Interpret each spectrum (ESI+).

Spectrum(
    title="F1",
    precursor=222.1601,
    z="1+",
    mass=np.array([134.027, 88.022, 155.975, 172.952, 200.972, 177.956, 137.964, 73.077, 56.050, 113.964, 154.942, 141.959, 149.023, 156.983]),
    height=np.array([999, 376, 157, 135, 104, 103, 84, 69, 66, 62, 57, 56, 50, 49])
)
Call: Unknown. tR 30 s.

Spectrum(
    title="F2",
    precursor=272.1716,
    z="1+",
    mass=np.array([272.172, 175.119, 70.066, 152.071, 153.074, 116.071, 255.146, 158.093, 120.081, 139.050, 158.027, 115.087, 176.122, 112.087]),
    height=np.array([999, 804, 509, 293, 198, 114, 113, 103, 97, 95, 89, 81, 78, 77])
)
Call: Ion C11H22N5O3+, likely [M+H]+ of C11H21N5O3; structure open. Likely class: Carboxylic acids and derivatives. (p = 0.94). tR 26 s.
Structure candidates for C11H21N5O3 [M+H]+, most likely first: Prolylarginine, N=C(N)NCCCC(NC(=O)C1CCCN1)C(=O)O 10%; NC(N)=NCCCC(N)C(=O)N1CCCC1C(=O)O 10%; not listed 80%
Peak formulas, by exact mass: 70.066 C4H8N+; 112.087 C5H10N3+; 115.087 C5H11N2O+; 116.071 C5H10NO2+; 120.081 C8H10N+; 139.050 C6H7N2O2+; 152.071 C8H10NO2+; 158.093 C6H12N3O2+; 175.119 C6H15N4O2+; 255.146 C11H19N4O3+; 272.172 C11H22N5O3+ precursor

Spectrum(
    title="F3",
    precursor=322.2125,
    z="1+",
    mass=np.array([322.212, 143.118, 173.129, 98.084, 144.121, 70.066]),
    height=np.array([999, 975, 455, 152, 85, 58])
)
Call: Putatively O-Desarylranolazine (C17H27N3O3, [M+H]+): Cc1cccc(C)c1NC(=O)CN1CCN(CC(O)CO)CC1. tR 92 s.
Peak formulas, by exact mass: 70.066 C4H8N+; 143.118 C7H15N2O+; 173.129 C8H17N2O2+ (piece *CN1CCN(CC(O)CO)CC1); 322.212 C17H28N3O3+ precursor

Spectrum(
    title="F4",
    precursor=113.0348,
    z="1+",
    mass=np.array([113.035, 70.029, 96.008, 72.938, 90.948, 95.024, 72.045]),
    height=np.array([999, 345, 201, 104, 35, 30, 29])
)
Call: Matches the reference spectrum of Uracil. Formula C4H4N2O2, ion [M+H]+, structure O=c1cc[nH]c(=O)[nH]1. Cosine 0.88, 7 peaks. tR 20 s.
Peak formulas, by exact mass: 70.029 C3H4NO+; 95.024 C4H3N2O+; 96.008 C4H2NO2+; 113.035 C4H5N2O2+ precursor

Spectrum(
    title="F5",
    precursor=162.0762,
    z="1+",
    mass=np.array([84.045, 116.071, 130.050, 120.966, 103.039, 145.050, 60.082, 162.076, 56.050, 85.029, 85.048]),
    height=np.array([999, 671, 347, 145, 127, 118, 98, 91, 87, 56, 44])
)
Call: [M+H]+, C6H11NO4, COC(=O)CCC(N)C(=O)O, Glutamic acid gamma methyl ester [level 2] Isomers are not excluded. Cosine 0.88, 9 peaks. tR 17 s.
Peak formulas, by exact mass: 56.050 C3H6N+; 84.045 C4H6NO+; 85.029 C4H5O2+; 103.039 C4H7O3+; 116.071 C5H10NO2+; 130.050 C5H8NO3+; 145.050 C6H9O4+; 162.076 C6H12NO4+ precursor

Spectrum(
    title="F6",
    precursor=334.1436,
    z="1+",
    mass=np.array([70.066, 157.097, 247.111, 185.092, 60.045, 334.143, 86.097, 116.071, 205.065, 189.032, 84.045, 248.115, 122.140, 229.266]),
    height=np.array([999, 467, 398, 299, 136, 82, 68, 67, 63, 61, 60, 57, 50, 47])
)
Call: Ion C13H24N3O5S+, likely [M+H]+ of C13H23N3O5S; structure open. Likely class: Carboxylic acids and derivatives. (p = 0.94). tR 35 s.
Structure candidates for C13H23N3O5S [M+H]+, most likely first: Pro-Ser-Met, CSCCC(NC(=O)C(CO)NC(=O)C1CCCN1)C(=O)O 43%; not listed 57%
Peak formulas, by exact mass: 60.045 C2H6NO+; 70.066 C4H8N+; 84.045 C4H6NO+; 86.097 C5H12N+; 116.071 C5H10NO2+; 157.097 C7H13N2O2+; 185.092 C8H13N2O3+; 189.032 C6H9N2O3S+; 205.065 C7H13N2O3S+; 247.111 C10H19N2O3S+; 334.143 C13H24N3O5S+ precursor

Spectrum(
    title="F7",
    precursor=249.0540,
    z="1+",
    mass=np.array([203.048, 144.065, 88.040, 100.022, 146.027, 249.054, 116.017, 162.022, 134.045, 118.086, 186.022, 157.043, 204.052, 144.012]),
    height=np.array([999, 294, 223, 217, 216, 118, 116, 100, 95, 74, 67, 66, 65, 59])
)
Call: Ion C8H13N2O5S+, likely [M+H]+ of C8H12N2O5S; structure open. (p = 0.91). tR 25 s.
Structure candidates for C8H12N2O5S [M+H]+, most likely first: CC1(C(=O)O)NC(C(=O)NCC(=O)O)CS1 (in silico) 11%; O=C(O)CNC(=O)C1CSCC(C(=O)O)N1 (in silico) 8%; not listed 81%
Peak formulas, by exact mass: 88.040 C3H6NO2+; 100.022 C4H6NS+; 116.017 C4H6NOS+; 118.086 C5H12NO2+; 134.045 C4H8NO4+; 144.012 C5H6NO2S+; 144.065 C6H10NO3+; 146.027 C5H8NO2S+; 157.043 C6H9N2OS+; 162.022 C5H8NO3S+; 186.022 C7H8NO3S+; 203.048 C7H11N2O3S+; 249.054 C8H13N2O5S+ precursor

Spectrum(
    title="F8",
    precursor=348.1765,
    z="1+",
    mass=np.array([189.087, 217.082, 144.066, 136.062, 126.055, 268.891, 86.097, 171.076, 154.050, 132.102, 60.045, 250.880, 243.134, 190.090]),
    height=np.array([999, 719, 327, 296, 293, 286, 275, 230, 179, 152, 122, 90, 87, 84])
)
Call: Ion C14H26N3O7+, likely [M+H]+ of C14H25N3O7; structure open. (p = 0.96). tR 58 s.
Peak formulas, by exact mass: 60.045 C2H6NO+; 86.097 C5H12N+; 126.055 C6H8NO2+; 132.102 C6H14NO2+; 144.066 C6H10NO3+; 154.050 C7H8NO3+; 171.076 C7H11N2O3+; 189.087 C7H13N2O4+; 217.082 C8H13N2O5+; 243.134 C11H19N2O4+

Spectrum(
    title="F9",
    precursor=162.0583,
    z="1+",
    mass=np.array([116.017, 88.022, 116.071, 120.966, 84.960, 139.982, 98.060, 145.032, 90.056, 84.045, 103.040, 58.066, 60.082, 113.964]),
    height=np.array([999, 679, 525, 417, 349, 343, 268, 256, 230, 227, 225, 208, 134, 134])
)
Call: The ion is C6H12NO2S+. (p = 0.97). tR 26 s.
Peak formulas, by exact mass: 58.066 C3H8N+; 60.082 C3H10N+; 84.045 C4H6NO+; 88.022 C3H6NS+; 90.056 C3H8NO2+; 98.060 C5H8NO+; 116.017 C4H6NOS+; 116.071 C5H10NO2+; 145.032 C6H9O2S+

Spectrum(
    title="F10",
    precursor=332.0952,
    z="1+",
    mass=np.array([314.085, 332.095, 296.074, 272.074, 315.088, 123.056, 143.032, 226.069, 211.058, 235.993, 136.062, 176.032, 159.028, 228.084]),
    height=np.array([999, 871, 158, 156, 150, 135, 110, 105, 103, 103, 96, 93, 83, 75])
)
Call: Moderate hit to N-acetylneuraminate, CC(O)=NC1C(O)CC(O)(C(=O)O)OC1C(O)C(O)CO; C11H19NO9 as [M+Na]+. The formula is firmer than the structure. tR 16 s.
Peak formulas, by exact mass: 143.032 C4H8NaO4+; 211.058 C8H12NaO5+; 226.069 C8H13NNaO5+; 228.084 C8H15NNaO5+; 272.074 C9H15NNaO7+; 314.085 C11H17NNaO8+; 332.095 C11H19NNaO9+ precursor

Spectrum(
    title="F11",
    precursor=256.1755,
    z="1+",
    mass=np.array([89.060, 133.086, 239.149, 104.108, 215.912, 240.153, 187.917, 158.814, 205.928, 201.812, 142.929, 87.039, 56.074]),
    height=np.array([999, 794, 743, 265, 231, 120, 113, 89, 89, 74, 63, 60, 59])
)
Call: The ion is C10H26NO6+. (p = 1.00). tR 61 s.
Peak formulas, by exact mass: 89.060 C4H9O2+; 133.086 C6H13O3+; 239.149 C10H23O6+

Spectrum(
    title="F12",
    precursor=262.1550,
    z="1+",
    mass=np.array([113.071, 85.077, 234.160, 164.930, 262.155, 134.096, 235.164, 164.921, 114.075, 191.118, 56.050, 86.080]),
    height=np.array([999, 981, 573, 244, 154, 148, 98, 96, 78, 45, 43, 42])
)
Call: Ion C14H20N3O2+, likely [M+H]+ of C14H19N3O2; structure open. Likely class: Carboxylic acids and derivatives. (p = 0.96). tR 142 s.
Peak formulas, by exact mass: 56.050 C3H6N+; 85.077 C4H9N2+; 113.071 C5H9N2O+; 134.096 C9H12N+; 191.118 C11H15N2O+; 234.160 C13H20N3O+; 262.155 C14H20N3O2+ precursor

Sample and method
Sample origin: Homo sapiens
Instrument: Q Exactive
Study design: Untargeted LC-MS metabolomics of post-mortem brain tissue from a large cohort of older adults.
Sample: material: brain tissue
Dataset: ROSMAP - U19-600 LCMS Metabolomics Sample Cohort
